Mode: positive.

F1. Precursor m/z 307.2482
above 20% of base peak	115.1118 [C7H15O+], 117.0911 [C6H13O2+], 173.1538 [C10H21O2+]
5-20%	90.9768, 97.1012 [C7H13+], 101.0964 [C6H13O+], 107.0855 [C8H11+], 175.1328 [C9H19O3+], 247.1294, 289.1798, 307.2499 [C16H35O5+ precursor]
below 5%	80.9479, 81.0703, 83.0857, 93.0698, 95.0857, 99.0807, 119.0854, 123.0798, 132.8877, 133.1016, 145.1017, 147.0800, 147.1184, 163.0756, 173.0942, 187.1120, 201.1254, 205.1227, 208.1248, 216.1319, 230.1483, 243.1007, 243.1770, 284.2278, 289.2155
Assignment: Likely formula C16H34O5 ([M+H]+, ion C16H35O5+). Class: Organooxygen compounds. (p = 0.97). Observed at 535 s.

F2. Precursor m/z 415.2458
above 20% of base peak	83.0858 [C6H11+], 98.9843 [H4O4P+], 101.0962 [C6H13O+], 124.9998 [C2H6O4P+], 143.0106 [C2H8O5P+], 199.0731 [C6H16O5P+], 243.0995 [C8H20O6P+], 297.1466 [C12H26O6P+], 299.1621 [C12H28O6P+], 343.1880 [C14H32O7P+ (loss of C4H8O)], 415.2466 [C18H40O8P+ precursor]
5-20%	81.0701 [C6H9+], 155.0108 [C3H8O5P+], 197.0575 [C6H14O5P+], 225.0889 [C8H18O5P+], 315.1564 [C12H28O7P+], 397.2379
below 5%	80.9481, 89.0597 [C4H9O2+], 90.9766, 117.0910 [C6H13O2+], 169.0263 [C4H10O5P+], 187.0365 [C4H12O6P+], 215.0680 [C6H16O6P+], 216.1964, 255.1009
Assignment: C18H39O8P, [M+H]+, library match (level 2). SMILES CCCCOCCOP(=O)(OCCOCCCC)OCCOCCC(C)O. Observed at 536 s.

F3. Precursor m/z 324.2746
above 20% of base peak	115.1119 [C7H15O+], 117.0911 [C6H13O2+], 173.1538 [C10H21O2+], 307.2480 [C16H35O5+ (loss of NH3)]
5-20%	97.1014 [C7H13+], 101.0962 [C6H13O+], 175.1330 [C9H19O3+]
below 5%	193.1436, 231.1954
Assignment: Likely formula C16H34O5 ([M+NH4]+, ion C16H38NO5+). (p = 0.99). Observed at 537 s.
Ranked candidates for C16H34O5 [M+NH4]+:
CCCCOCC(C)OCC(C)OCC(C)OCC(C)O 0.45
3-[3-[3-(3-butoxypropoxy)propoxy]propoxy]propan-1-ol, CCCCOCCCOCCCOCCCOCCCO 0.16
2-[2-[2-(2-butoxypropoxy)propoxy]propoxy]propan-1-ol, CCCCOC(C)COC(C)COC(C)COC(C)CO 0.04
other 0.35

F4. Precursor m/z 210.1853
above 20% of base peak	210.1854 [C13H24NO+ precursor]
5-20%	81.0701 [C6H9+], 95.0856 [C7H11+], 109.1013 [C8H13+]
below 5%	79.0545 [C6H7+], 83.0857 [C6H11+], 84.0810 [C5H10N+], 85.0650 [C5H9O+], 91.0544 [C7H7+], 93.0700 [C7H9+], 96.0810 [C6H10N+], 97.0650 [C6H9O+], 97.1013 [C7H13+], 98.0965 [C6H12N+], 100.0759 [C5H10NO+], 100.1118 [C6H14N+], 105.0701 [C8H9+], 107.0856 [C8H11+], 111.0806 [C7H11O+ (loss of C6H13N)], 112.1122 [C7H14N+ (loss of C6H10O)], 119.0856, 121.1012 [C9H13+ (loss of C4H11NO)], 123.1170 [C9H15+ (loss of C4H9NO)], 133.1013, 135.1170 [C10H15+ (loss of C3H9NO)], 137.0963 [C9H13O+ (loss of C4H11N)], 139.1230, 140.1071 [C8H14NO+ (loss of C5H10)], 147.1172 [C11H15+ (loss of C2H9NO)], 149.1328 [C11H17+ (loss of C2H7NO)], 163.1482 [C12H19+ (loss of CH5NO)], 167.1545, 175.1483 [C13H19+ (loss of H2O + NH3)], 181.1590 [C12H21O+ (loss of CH3N)], 182.1905 [C12H24N+ (loss of CO)], 192.1748 [C13H22N+ (loss of H2O)]
Assignment: Ion formula C13H24NO+; adduct and structure open. (p = 1.00). Observed at 538 s.

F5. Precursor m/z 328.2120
above 20% of base peak	83.0494 [C5H7O+], 149.0964 [C10H13O+], 195.1015 [C11H15O3+], 229.1590 [C16H21O+ (loss of CH9NO4)], 233.1535 [C15H21O2+ (loss of C2H9NO3)], 247.1699 [C16H23O2+ (loss of CH7NO3)], 251.1640 [C15H23O3+ (loss of C2H7NO2)], 257.1537 [C17H21O2+ (loss of H9NO3)], 275.1644 [C17H23O3+ (loss of 2 H2O + NH3)], 293.1751 [C17H25O4+ (loss of H2O + NH3)], 311.1864 [C17H27O5+ (loss of NH3)]
5-20%	81.0701 [C6H9+], 85.0650 [C5H9O+], 95.0857 [C7H11+], 107.0855 [C8H11+], 109.1013 [C8H13+], 119.0855 [C9H11+], 123.0803 [C8H11O+], 133.1010, 143.1069 [C8H15O2+], 155.0702 [C8H11O3+], 167.1061 [C10H15O2+], 175.1108, 177.0913 [C11H13O2+], 187.1480 [C14H19+], 191.1067, 193.0859, 193.1229 [C12H17O2+], 201.1640 [C15H21+], 205.1583 [C14H21O+], 211.1326 [C12H19O3+], 215.1435 [C15H19O+], 219.1020, 233.1181 [C14H17O3+ (loss of C3H13NO2)], 265.1801 [C16H25O3+ (loss of CH5NO2)], 275.1958
Assignment: Ion formula C17H30NO5+; adduct and structure open. (p = 1.00). Observed at 539 s.

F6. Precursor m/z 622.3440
above 20% of base peak	101.0599 [C5H9O2+], 111.0442 [C6H7O2+], 129.0547 [C6H9O3+], 147.0653 [C6H11O4+], 183.1018 [C10H15O3+], 187.0967 [C9H15O4+], 201.1123 [C10H17O4+], 387.2018 [C19H31O8+], 587.3067 [C29H47O12+ (loss of H2O + NH3)]
5-20%	83.0494 [C5H7O+], 169.0861 [C9H13O3+], 241.1437 [C13H21O4+], 259.1544 [C13H23O5+], 329.1600 [C16H25O7+], 401.2176 [C20H33O8+]
below 5%	89.0599, 175.0760, 255.1596, 311.1484, 459.2594 [C23H39O9+]
Assignment: Likely formula C29H48O13 ([M+NH4]+, ion C29H52NO13+). (p = 0.99). Observed at 539 s.

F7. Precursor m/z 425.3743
above 20% of base peak	210.1855 [C13H24NO+], 227.2120 [C13H27N2O+]
5-20%	196.1698 [C12H22NO+], 213.1966 [C12H25N2O+], 408.3491, 425.3741 [C25H49N2O3+ precursor]
below 5%	81.0701, 90.9768, 95.0858, 163.1484, 228.1967 [C13H26NO2+], 390.3375
Assignment: Ion formula probably C25H49N2O3+. (p = 0.83). Observed at 542 s.

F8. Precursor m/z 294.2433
above 20% of base peak	95.0493 [C6H7O+], 101.0599 [C5H9O2+], 161.0963 [C11H13O+], 171.1385 [C10H19O2+], 203.1069, 221.1177, 277.2170 [C18H29O2+ (loss of NH3)], 294.2468
5-20%	80.9481, 81.0702 [C6H9+], 83.0858 [C6H11+], 87.0445 [C4H7O2+], 90.9770, 91.0543 [C7H7+], 93.0699 [C7H9+], 95.0856 [C7H11+], 105.0702 [C8H9+], 107.0858 [C8H11+], 109.1014 [C8H13+], 121.1014 [C9H13+], 133.1014, 135.1167 [C10H15+], 137.0968 [C9H13O+], 157.0500, 165.0545, 240.0816, 276.2317 [C18H30NO+ (loss of H2O)]
below 5%	75.9366
Assignment: Ion formula C18H32NO2+; adduct and structure open. (p = 1.00). Observed at 544 s.

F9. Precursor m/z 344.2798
above 20% of base peak	177.1641 [C13H21+], 195.1745 [C13H23O+], 210.1852 [C13H24NO+], 230.2119 [C13H28NO2+]
5-20%	81.0702 [C6H9+], 83.0857 [C6H11+], 85.0649 [C5H9O+], 89.0600, 93.0699 [C7H9+], 95.0856 [C7H11+], 97.1014 [C7H13+], 107.0857 [C8H11+], 109.1015 [C8H13+], 111.0805 [C7H11O+], 121.1011 [C9H13+], 125.0963 [C8H13O+], 133.0864, 135.1167 [C10H15+], 139.1119 [C9H15O+], 165.0910 [C10H13O2+], 175.1478 [C13H19+], 183.1018 [C10H15O3+], 193.1592, 212.2012 [C13H26NO+], 213.1852 [C13H25O2+], 228.1960 [C13H26NO2+], 241.2356, 263.2008 [C17H27O2+ (loss of C2H11NO2)], 309.2055, 327.2532 [C19H35O4+ (loss of NH3)], 344.2813 [C19H38NO4+ precursor]
below 5%	80.9480, 99.0807 [C6H11O+], 137.0961 [C9H13O+], 291.1963, 327.1780
Assignment: Ion formula C19H38NO4+; adduct and structure open. (p = 0.96). Observed at 545 s.

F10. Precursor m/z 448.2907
above 20% of base peak	167.1432 [C11H19O+], 181.0862 [C10H13O3+], 209.1535 [C13H21O2+], 225.1126 [C12H17O4+], 237.1488 [C14H21O3+], 281.1750, 431.2642 [C22H39O8+ (loss of NH3)]
5-20%	89.0598 [C4H9O2+], 99.0441 [C5H7O2+], 129.0908 [C7H13O2+], 133.0859, 153.0913 [C9H13O2+], 155.1077 [C9H15O2+], 169.0499 [C8H9O4+], 177.1122 [C8H17O4+], 195.1223 [C8H19O5+], 215.0897
below 5%	87.0440, 90.9770, 91.8911, 93.0696, 95.0857, 96.8615, 97.0647, 104.0498, 107.0854, 113.0598, 194.2318, 321.0230, 375.2018 [C18H31O8+ (loss of C4H11N)], 403.2694 [C21H39O7+ (loss of CH3NO)]
Assignment: Likely formula C22H38O8 ([M+NH4]+, ion C22H42NO8+). (p = 0.95). Observed at 547 s.

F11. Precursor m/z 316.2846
above 20% of base peak	98.0966 [C6H12N+], 116.1071 [C6H14NO+], 134.0813 [C5H12NO3+], 316.2852 [C18H38NO3+ precursor]
5-20%	85.1014 [C6H13+], 241.2165 [C15H29O2+ (loss of C3H9NO)]
below 5%	81.0702 [C6H9+], 88.0759 [C4H10NO+], 95.0858, 106.0865, 109.1015, 116.0708 [C5H10NO2+], 134.1177 [C6H16NO2+], 256.2640 [C16H34NO+ (loss of C2H4O2)]
Assignment: Ion formula C18H38NO3+; adduct and structure open. Class: Fatty Acyls. (p = 1.00). Observed at 547 s.

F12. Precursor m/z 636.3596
above 20% of base peak	101.0598 [C5H9O2+], 111.0442 [C6H7O2+], 129.0547 [C6H9O3+], 147.0653 [C6H11O4+], 183.1019 [C10H15O3+], 201.1123 [C10H17O4+], 401.2175 [C20H33O8+]
5-20%	83.0493 [C5H7O+], 255.1594 [C14H23O4+], 329.1600 [C16H25O7+]
below 5%	311.1493, 337.2001, 383.2067, 529.2654, 601.3206
Assignment: Likely formula C30H50O13 ([M+NH4]+, ion C30H54NO13+). (p = 0.95). Observed at 548 s.
Ranked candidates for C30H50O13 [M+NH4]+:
O=C(O)CCCCC(=O)OCCCCOC(=O)CCCCC(=O)OCCCCOC(=O)CCCCC(=O)OCCCCO (in silico) 0.19
other 0.81

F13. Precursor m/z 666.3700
above 20% of base peak	83.0495 [C5H7O+], 101.0598 [C5H9O2+], 111.0442 [C6H7O2+], 129.0548 [C6H9O3+], 169.0861 [C9H13O3+], 187.0966 [C9H15O4+], 201.1120 [C10H17O4+], 245.1388 [C12H21O5+], 355.1499, 356.1525, 387.2019 [C19H31O8+], 445.2443 [C22H37O9+], 573.2913 [C28H45O12+ (loss of C3H11NO2)], 631.3328 [C31H51O13+ (loss of H2O + NH3)]
5-20%	89.0599 [C4H9O2+], 95.0856 [C7H11+], 123.0805 [C8H11O+], 133.0860, 147.0655 [C6H11O4+], 183.1020 [C10H15O3+], 227.1282 [C12H19O4+], 241.1433 [C13H21O4+], 259.1541 [C13H23O5+], 373.1864 [C18H29O8+], 427.2325 [C22H35O8+]
below 5%	81.0699, 85.0289 [C4H5O2+], 99.0442, 141.0907, 151.0762, 174.1210, 414.7061, 547.9390
Assignment: Likely formula C31H52O14 ([M+NH4]+, ion C31H56NO14+). (p = 0.92). Observed at 548 s.

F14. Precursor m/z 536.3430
above 20% of base peak	89.0599 [C4H9O2+], 167.1432 [C11H19O+], 181.0860 [C10H13O3+], 209.1539 [C13H21O2+], 225.1124 [C12H17O4+], 237.1488 [C14H21O3+], 281.1750 [C16H25O4+]
5-20%	99.0442 [C5H7O2+], 133.0860, 153.0911 [C9H13O2+], 169.0499 [C8H9O4+], 519.3163 [C26H47O10+ (loss of NH3)]
below 5%	87.0442, 155.1067 [C9H15O2+], 177.1125 [C8H17O4+], 283.1752 [C12H27O7+], 299.0614, 463.2546
Assignment: Level 4: C26H46O10 | [M+NH4]+. Observed at 550 s.

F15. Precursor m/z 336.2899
above 20% of base peak	98.0965 [C6H12N+], 116.1071 [C6H14NO+], 336.2900 [C21H38NO2+ precursor]
5-20%	318.2794 [C21H36NO+ (loss of H2O)]
below 5%	81.0702, 261.2215
Assignment: Likely formula C21H37NO2 ([M+H]+, ion C21H38NO2+). (p = 0.98). Observed at 550 s.

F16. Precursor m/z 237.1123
above 20% of base peak	85.0650 [C5H9O+], 159.1171 [C12H15+ (loss of CH2O4)], 161.1329, 201.1639, 209.1175 [C12H17O3+ (loss of CO)], 219.1747
5-20%	81.0700 [C6H9+], 93.0701 [C7H9+], 95.0857 [C7H11+], 105.0701 [C8H9+], 107.0857 [C8H11+], 109.1014 [C8H13+], 111.0807 [C7H11O+], 119.0858 [C9H11+], 121.1013 [C9H13+], 125.0963 [C8H13O+], 133.1011, 135.1171 [C10H15+], 137.0962 [C9H13O+], 145.1009 [C11H13+ (loss of C2H4O4)], 151.1119 [C10H15O+ (loss of C3H2O3)], 163.1121 [C11H15O+ (loss of C2H2O3)], 175.1481, 177.1274, 177.1638, 179.1427, 191.1431
below 5%	97.0650 [C6H9O+], 111.0440 [C6H7O2+], 113.0963 [C7H13O+], 131.0854 [C10H11+], 149.1326 [C11H17+ (loss of C2O4)], 153.0551 [C8H9O3+ (loss of C5H8O)], 173.1328, 191.1068, 237.1120 [C13H17O4+ precursor]
Assignment: Ion formula C13H17O4+; adduct and structure open. (p = 1.00). Observed at 551 s.

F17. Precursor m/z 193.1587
above 20% of base peak	81.0701 [C6H9+], 93.0700 [C7H9+], 95.0857 [C7H11+ (loss of C6H10O)], 107.0855 [C8H11+ (loss of C5H10O)], 109.1013 [C8H13+ (loss of C5H8O)], 119.0856 [C9H11+ (loss of C4H10O)], 133.1013, 147.1171 [C11H15+ (loss of C2H6O)], 175.1484 [C13H19+ (loss of H2O)], 193.1584 [C13H21O+ precursor]
5-20%	79.0545 [C6H7+], 91.0543 [C7H7+], 97.0648 [C6H9O+ (loss of C7H12)], 105.0699 [C8H9+ (loss of C5H12O)], 111.0804 [C7H11O+ (loss of C6H10)], 121.1012 [C9H13+ (loss of C4H8O)], 135.1170 [C10H15+ (loss of C3H6O)], 137.0962 [C9H13O+ (loss of C4H8)], 149.1328 [C11H17+ (loss of C2H4O)]
below 5%	83.0491 [C5H7O+], 83.0857 [C6H11+], 85.0649 [C5H9O+], 98.0684, 99.0804 [C6H11O+ (loss of C7H10)], 109.0649 [C7H9O+ (loss of C6H12)], 123.0804 [C8H11O+ (loss of C5H10)], 123.1167 [C9H15+ (loss of C4H6O)], 125.0957 [C8H13O+ (loss of C5H8)], 131.0857, 151.1111 [C10H15O+ (loss of C3H6)]
Assignment: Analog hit: 12-Hydroxy lauric acid | O=C(O)CCCCCCCCCCCO | [M+H-2H2O]+ | delta +12.0000 | +C. Ion formula C13H21O+. The formula is firmer than the structure. Observed at 553 s.

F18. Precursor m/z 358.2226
above 20% of base peak	165.0912 [C10H13O2+], 179.1068 [C11H15O2+], 207.1017, 225.1123 [C12H17O4+], 309.1699 [C17H25O5+ (loss of CH7NO)]
5-20%	137.0962 [C9H13O+], 151.0391 [C8H7O3+], 183.0653 [C9H11O4+], 193.0860 [C11H13O3+], 209.1537 [C13H21O2+], 221.1175, 239.1279 [C13H19O4+], 291.1592 [C17H23O4+ (loss of CH9NO2)], 295.1906 [C17H27O4+ (loss of CH5NO2)], 323.1858 [C18H27O5+ (loss of H2O + NH3)], 341.1965 [C18H29O6+ (loss of NH3)]
below 5%	97.0649, 109.1013, 119.0856 [C9H11+], 151.1118, 161.0963, 169.0497, 189.0912, 211.0965, 235.0964, 249.1487, 263.1644
Assignment: Likely formula C18H28O6 ([M+NH4]+, ion C18H32NO6+). (p = 0.99). Observed at 554 s.

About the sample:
Source given for the study: Ocean Environmental Samples
Mass spectrometer: Q Exactive
Method: Q Exactive
Study: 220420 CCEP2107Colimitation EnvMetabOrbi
